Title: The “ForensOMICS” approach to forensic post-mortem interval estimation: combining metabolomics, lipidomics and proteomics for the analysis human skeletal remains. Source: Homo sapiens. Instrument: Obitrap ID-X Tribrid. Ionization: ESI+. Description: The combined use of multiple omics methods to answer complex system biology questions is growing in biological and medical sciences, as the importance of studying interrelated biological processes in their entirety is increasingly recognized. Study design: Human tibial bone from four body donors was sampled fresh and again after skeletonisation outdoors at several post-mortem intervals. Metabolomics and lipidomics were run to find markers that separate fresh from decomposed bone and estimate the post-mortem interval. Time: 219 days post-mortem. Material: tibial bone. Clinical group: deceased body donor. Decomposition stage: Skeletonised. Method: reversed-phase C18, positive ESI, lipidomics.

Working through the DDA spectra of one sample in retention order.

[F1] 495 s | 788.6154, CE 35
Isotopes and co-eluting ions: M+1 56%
86.0962=5.9 C5H12N+,124.9995=5.6 C2H6O4P+,184.0730=100.0 C5H15NO4P+,788.6149=19.4 C44H87NO8P+ precursor
-> Lipid PC 36:1 (C44H86NO8P, [M+H]+); chains and positions are not fixed. Estimated probability 0.95.

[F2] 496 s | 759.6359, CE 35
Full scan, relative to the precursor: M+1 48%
86.0962=5.7 C5H12N+,124.9995=5.8 C2H6O4P+,184.0730=100.0 C5H15NO4P+,618.5521=9.9,759.6345=4.1 C43H88N2O6P+ precursor
-> Lipid SM 38:1;O2 (C43H87N2O6P, [M+H]+); chains and positions are not fixed. Estimated probability 0.99.

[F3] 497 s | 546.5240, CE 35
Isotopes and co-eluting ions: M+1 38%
108.0805=4.1 C7H10N+,206.1898=100.0 C14H24N+,234.2211=14.2 C16H28N+,528.5129=15.3 C36H66NO+
-> The ion is C36H68NO2+. Estimated probability 1.00.

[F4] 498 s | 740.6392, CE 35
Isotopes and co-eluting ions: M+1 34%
133.0849=4.1,144.1011=3.9 C7H14NO2+,236.1485=40.6 C10H22NO5+,252.1066=3.6 C9H18NO7+,279.9289=3.7,325.2361=3.5 C19H33O4+
470.3832=15.4 C27H52NO5+,488.3934=38.3 C27H54NO6+,717.7252=3.9,740.6374=100.0 C44H86NO7+ precursor
-> Fragments are those of a DGTS or DGTA betaine lipid. Mass fits DGTS 34:0, C44H85NO7, as [M+H]+.

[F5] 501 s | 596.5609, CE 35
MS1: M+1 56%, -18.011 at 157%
82.0648=5.2 C5H8N+,89.0593=12.9,133.0855=9.2,280.2991=22.1 C19H38N+,292.2992=100.0 C20H38N+,310.3096=11.5 C20H40NO+
548.5385=10.2 C36H70NO2+,560.5391=26.3 C37H70NO2+,578.5491=23.1 C37H72NO3+,579.4822=5.6
-> Likely formula C37H73NO4 ([M+H]+, ion C37H74NO4+). Estimated probability 1.00.

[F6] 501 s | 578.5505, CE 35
87.0437=19.4 C4H7O2+,89.0594=80.0,133.0855=46.8,177.1115=19.0,264.2681=27.5 C18H34N+,280.2994=15.4 C19H38N+
292.2993=100.0 C20H38N+,304.2983=13.8 C21H38N+,560.5388=50.7 C37H70NO2+,578.5545=44.8 C37H72NO3+ precursor
-> Likely formula C37H71NO3 ([M+H]+, ion C37H72NO3+). Estimated probability 0.95.

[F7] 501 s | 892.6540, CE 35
124.9652=7.6,133.0855=11.1,157.8471=7.7,264.2679=100.0 C18H34N+,421.5103=7.5,498.8245=8.1
568.6166=8.1,614.6183=10.1,632.6331=23.1 C42H82NO2+,794.6860=51.1 C48H92NO7+
-> Likely formula C48H93NO11S ([M+H]+, ion C48H94NO11S+). Estimated probability 0.92.

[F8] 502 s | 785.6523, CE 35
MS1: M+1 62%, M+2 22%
86.0961=6.0 C5H12N+,124.9995=6.0 C2H6O4P+,184.0730=100.0 C5H15NO4P+,785.6540=5.4 C45H90N2O6P+ precursor
-> Lipid SM 40:2;O2 (C45H89N2O6P, [M+H]+); chains and positions are not fixed. Estimated probability 0.97.

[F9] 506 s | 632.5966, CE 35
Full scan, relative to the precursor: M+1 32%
81.0696=14.1 C6H9+,248.2369=17.5 C17H30N+,266.2473=100.0 C17H32NO+,280.2629=44.6 C18H34NO+,284.2578=21.6 C17H34NO2+,298.2735=17.1 C18H36NO2+
394.3675=26.6 C25H48NO2+,408.3831=58.3 C26H50NO2+,614.5845=27.5 C41H76NO2+,632.5974=51.4 C41H78NO3+ precursor
-> Likely formula C41H79NO4 ([M+H-H2O]+, ion C41H78NO3+). Estimated probability 0.93.

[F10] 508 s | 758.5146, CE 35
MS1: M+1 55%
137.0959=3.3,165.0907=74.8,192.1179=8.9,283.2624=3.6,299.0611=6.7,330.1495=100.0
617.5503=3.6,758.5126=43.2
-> No annotation.

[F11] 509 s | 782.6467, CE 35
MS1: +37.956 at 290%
157.9819=34.0,236.2363=50.6 C16H30N+,252.2686=34.9 C17H34N+,264.2684=100.0 C18H34N+,313.9097=41.0,355.2283=37.4
460.2622=44.2,505.2811=39.4,602.5839=62.7 C40H76NO2+,640.1304=43.3
-> Fragments are those of a hexosylceramide. Mass fits HexCer 40:2;O2, C46H87NO8, as [M+H]+.

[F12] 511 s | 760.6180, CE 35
89.0594=26.7,133.0854=37.0,165.0905=16.1 C10H13O2+,177.1116=14.1,184.0728=100.0 C5H15NO4P+,241.2157=15.2 C15H29O2+
331.1528=12.2,419.3516=37.4,547.3336=13.8,605.5507=18.5
-> Lipid: PC O-35:1 (C43H86NO7P, [M+H]+). Only the total of carbons and double bonds is known.

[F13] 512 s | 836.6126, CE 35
89.0593=11.9,92.9586=2.1,95.0849=2.3 C7H11+,133.0854=10.8,146.9812=28.9 C2H5NaO4P+,177.1113=4.1
631.5645=11.3 C41H75O4+,653.5468=28.0,777.5380=40.3 C43H79NaO8P+,836.6115=100.0 C46H88NNaO8P+ precursor
-> Lipid PC 38:2 (C46H88NO8P, [M+Na]+); chains and positions are not fixed. Another ion of the same compound would help confirm this. Estimated probability 0.93.

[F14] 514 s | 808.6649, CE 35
262.2522=100.0 C18H32N+,263.2562=42.2,264.2679=84.4 C18H34N+,265.2712=69.5,413.2202=36.9,551.8895=36.5
611.5972=53.8 C39H79O4+,629.6022=95.0 C46H77+,658.1321=35.8,791.6566=84.7
-> HexCer 42:3;O2, C48H89NO8, [M+H]+; hexosylceramide by its class-specific fragments.

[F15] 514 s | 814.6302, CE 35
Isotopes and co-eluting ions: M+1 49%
124.9995=6.2 C2H6O4P+,184.0730=100.0 C5H15NO4P+,814.6304=26.3 C46H89NO8P+ precursor
-> Likely formula C46H88NO8P ([M+H]+, ion C46H89NO8P+). Estimated probability 1.00.

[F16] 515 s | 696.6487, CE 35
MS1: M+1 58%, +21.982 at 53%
87.0437=3.5,89.0593=5.5,133.0856=4.0,165.0905=3.1,311.2938=100.0 C20H39O2+,626.6051=3.8
678.6024=11.0,696.6487=49.7 C43H86NO5+ precursor
-> Tentative composition C43H86NO5+. Estimated probability 0.72.

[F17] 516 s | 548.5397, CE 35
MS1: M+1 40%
89.0595=11.5,107.0489=6.9 C7H7O+,133.0857=6.4,149.0594=6.3,208.2055=14.8 C14H26N+,236.2367=16.9 C16H30N+
252.2682=8.1 C17H34N+,264.2680=100.0 C18H34N+,282.2785=11.3 C18H36NO+,548.5383=26.9 C36H70NO2+ precursor
-> The ion is C36H70NO2+. Likely class: Sphingolipids. Estimated probability 1.00.

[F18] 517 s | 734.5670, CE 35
89.0593=7.4,95.0851=3.1,133.0854=6.3,593.5491=100.0 C38H73O4+
-> The ion is C40H81NO8P+. Likely class: Glycerophospholipids. Estimated probability 1.00.

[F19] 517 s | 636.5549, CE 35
81.0696=26.9 C6H9+,87.0437=19.9 C4H7O2+,89.0594=71.5,95.0852=18.7 C7H11+,133.0854=39.9,177.1117=22.6
337.2732=80.6 C21H37O3+,339.2890=92.2 C21H39O3+,601.5175=100.0 C39H69O4+,636.5635=18.3
-> Likely formula C39H70O5 ([M+NH4]+, ion C39H74NO5+). Estimated probability 0.98.

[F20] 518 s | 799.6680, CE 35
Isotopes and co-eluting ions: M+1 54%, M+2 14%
86.0961=5.9 C5H12N+,124.9995=6.0 C2H6O4P+,184.0730=100.0 C5H15NO4P+,799.6696=4.9 C46H92N2O6P+ precursor
-> [M+H]+ of SM 41:2;O2, C46H91N2O6P (rule-based lipid annotation). Only the total of carbons and double bonds is known.

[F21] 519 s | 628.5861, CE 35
87.0438=24.3 C4H7O2+,89.0594=99.1,103.0387=40.0 C4H7O3+,133.0855=100.0,177.1117=32.8,241.2157=42.1 C15H29O2+
282.2781=18.8 C18H36NO+,415.2535=78.6,429.2317=19.2,610.5758=77.3 C38H76NO4+
-> Lipid Cer 38:0;O4 (C38H77NO5, [M+H]+); chains and positions are not fixed. Estimated probability 0.92.

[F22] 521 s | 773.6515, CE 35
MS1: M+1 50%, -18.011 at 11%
86.0961=5.5 C5H12N+,111.0913=4.8 C6H11N2+,124.9995=5.9 C2H6O4P+,184.0730=100.0 C5H15NO4P+,773.6516=4.2 C44H90N2O6P+ precursor
-> [M+H]+ of SM 39:1;O2, C44H89N2O6P (rule-based lipid annotation).

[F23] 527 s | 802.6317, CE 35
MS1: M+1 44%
124.9995=5.3 C2H6O4P+,184.0730=100.0 C5H15NO4P+,313.2730=6.4 C19H37O3+,339.2891=3.5,341.3044=3.6,367.3208=6.5 C23H43O3+
605.5489=11.1 C39H73O4+,622.6110=3.7,802.6292=21.6 C45H89NO8P+ precursor
-> Level 3: PC 37:1 | C45H88NO8P | [M+H]+.

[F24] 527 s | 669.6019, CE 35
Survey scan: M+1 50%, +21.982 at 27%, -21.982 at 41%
83.0488=54.8 C5H7O+,85.0645=16.8 C5H9O+,89.0594=10.5,95.0488=28.1 C6H7O+,97.1009=9.8 C7H13+,113.0593=100.0 C6H9O2+
133.0853=6.8,173.0805=47.2 C8H13O4+,369.1882=5.7,556.9810=5.7
-> Likely formula C41H80O6 ([M+H]+, ion C41H81O6+). Estimated probability 0.76.

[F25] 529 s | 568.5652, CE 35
89.0594=14.6,95.0852=5.5 C7H11+,133.0856=9.7,256.2631=5.5 C16H34NO+,266.2837=14.3 C18H36N+,284.2942=46.2 C18H38NO+
302.3046=5.4 C18H40NO2+,532.5441=5.9 C36H70NO+,550.5544=100.0 C36H72NO2+,568.5653=18.5 C36H74NO3+ precursor
-> [M+H]+ of C36H73NO3. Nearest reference: Cer 36:0;O2; the fit is partial.

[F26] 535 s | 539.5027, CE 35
73.0282=37.2 C3H5O2+,83.0852=37.3 C6H11+,85.1009=33.6 C6H13+,89.0594=99.0,95.0852=30.5 C7H11+,133.0857=55.4
247.2417=44.6 C18H31+,257.2471=36.9 C16H33O2+,265.2520=100.0 C18H33O+,503.4829=33.6
-> The ion is C34H67O4+. Likely class: Fatty Acyls. Estimated probability 1.00.

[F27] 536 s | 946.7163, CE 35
133.0857=5.0,236.2365=5.2 C16H30N+,250.2533=4.7,252.2677=6.7 C17H34N+,264.2680=100.0 C18H34N+,282.2784=7.7 C18H36NO+
586.5910=9.9 C40H76NO+,604.6018=56.6 C40H78NO2+,928.7070=21.2 C52H98NO12+,946.7164=8.2 C52H100NO13+ precursor
-> Likely formula C52H99NO13 ([M+H]+, ion C52H100NO13+). Estimated probability 0.97.

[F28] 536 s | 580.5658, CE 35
89.0593=46.0,133.0855=21.5,222.2212=15.9 C15H28N+,236.2365=22.0 C16H30N+,250.2523=74.6 C17H32N+,264.2680=100.0 C18H34N+
278.2837=48.8 C19H36N+,282.2786=10.6 C18H36NO+,292.2995=10.8 C20H38N+,562.5549=57.4 C37H72NO2+
-> Likely formula C37H73NO3 ([M+H]+, ion C37H74NO3+). Estimated probability 0.99.

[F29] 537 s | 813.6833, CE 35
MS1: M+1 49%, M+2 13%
124.9995=5.5 C2H6O4P+,184.0730=100.0 C5H15NO4P+,813.6824=4.8 C47H94N2O6P+ precursor
-> Likely formula C47H93N2O6P ([M+H]+, ion C47H94N2O6P+). Estimated probability 0.96.

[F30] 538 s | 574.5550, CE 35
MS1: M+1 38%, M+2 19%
108.0804=4.1 C7H10N+,234.2212=100.0 C16H28N+,262.2527=4.0,556.5448=14.3 C38H70NO+
-> The ion is C38H72NO2+. Estimated probability 0.99.

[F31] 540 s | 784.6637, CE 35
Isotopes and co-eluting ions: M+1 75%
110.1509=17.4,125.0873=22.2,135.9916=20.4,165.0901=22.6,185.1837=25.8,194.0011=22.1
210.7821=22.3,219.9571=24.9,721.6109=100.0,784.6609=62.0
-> Unassigned.

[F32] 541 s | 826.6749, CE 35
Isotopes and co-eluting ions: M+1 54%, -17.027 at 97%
252.2680=18.7 C17H34N+,264.2679=100.0 C18H34N+,282.2787=7.7 C18H36NO+,397.3581=7.4,398.3608=3.9,616.6021=5.3 C41H78NO2+
628.6021=38.7 C42H78NO2+,630.6157=4.9 C42H80NO2+,646.6126=24.8 C42H80NO3+,808.6649=19.8 C48H90NO8+
-> Lipid HexCer 42:2;O3 (C48H91NO9, [M+H]+); chains and positions are not fixed. Estimated probability 0.93.

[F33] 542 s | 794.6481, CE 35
165.0903=30.2 C10H13O2+,213.1118=48.3 C11H17O4+,264.2681=48.7 C18H34N+,495.3675=100.0 C29H51O6+,513.3322=31.2,564.4008=29.2 C33H56O7+•
583.5479=26.3,746.6224=28.6,759.6115=65.3 C47H83O7+,794.6381=55.2
-> [M+H]+ of HexCer 18:1;O2/23:2, C47H87NO8 (rule-based lipid annotation).

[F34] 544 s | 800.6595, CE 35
89.0593=10.0,133.0854=7.9,184.0726=11.1 C9H12O4+•,236.2367=13.4 C16H30N+,252.2681=13.2 C17H34N+,264.2680=100.0 C18H34N+
590.5862=8.6 C39H76NO2+,602.5865=57.1 C40H76NO2+,620.5974=29.5 C40H78NO3+,782.6489=21.0 C46H88NO8+
-> Likely formula C46H89NO9 ([M+H]+, ion C46H90NO9+). Estimated probability 0.91.

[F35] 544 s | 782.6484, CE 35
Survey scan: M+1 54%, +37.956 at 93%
97.1009=24.5 C7H13+,125.0957=21.5 C8H13O+,189.1116=16.6 C9H17O4+,227.1273=96.1 C12H19O4+,264.2680=25.8 C18H34N+,483.3676=100.0 C28H51O6+
491.3728=31.8,509.3831=90.6 C30H53O6+,577.5181=72.8 C37H69O4+,747.6121=51.3 C46H83O7+
-> The ion is C46H88NO8+. Likely class: Glycerolipids. Estimated probability 0.99.

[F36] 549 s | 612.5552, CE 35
81.0696=14.0 C6H9+,83.0852=14.9 C6H11+,89.0594=42.9,95.0852=17.3 C7H11+,97.1008=16.4 C7H13+,109.1008=13.7 C8H13+
133.0855=27.6,313.2729=81.4 C19H37O3+,339.2891=79.0 C21H39O3+,577.5177=100.0 C37H69O4+
-> Tentative composition C37H74NO5+.

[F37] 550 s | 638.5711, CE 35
81.0695=7.9 C6H9+,83.0851=6.7 C6H11+,89.0593=37.2,95.0850=7.3 C7H11+,97.1006=6.6 C7H13+,133.0854=25.4
177.1115=12.5,299.0610=7.1,339.2890=100.0 C21H39O3+,603.5338=72.6 C39H71O4+
-> Tentative composition C39H76NO5+.

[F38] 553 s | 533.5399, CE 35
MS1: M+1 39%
515.5289=100.0 C35H67N2+,533.5394=63.9 C35H69N2O+ precursor
-> The ion is C35H69N2O+. Estimated probability 0.99.
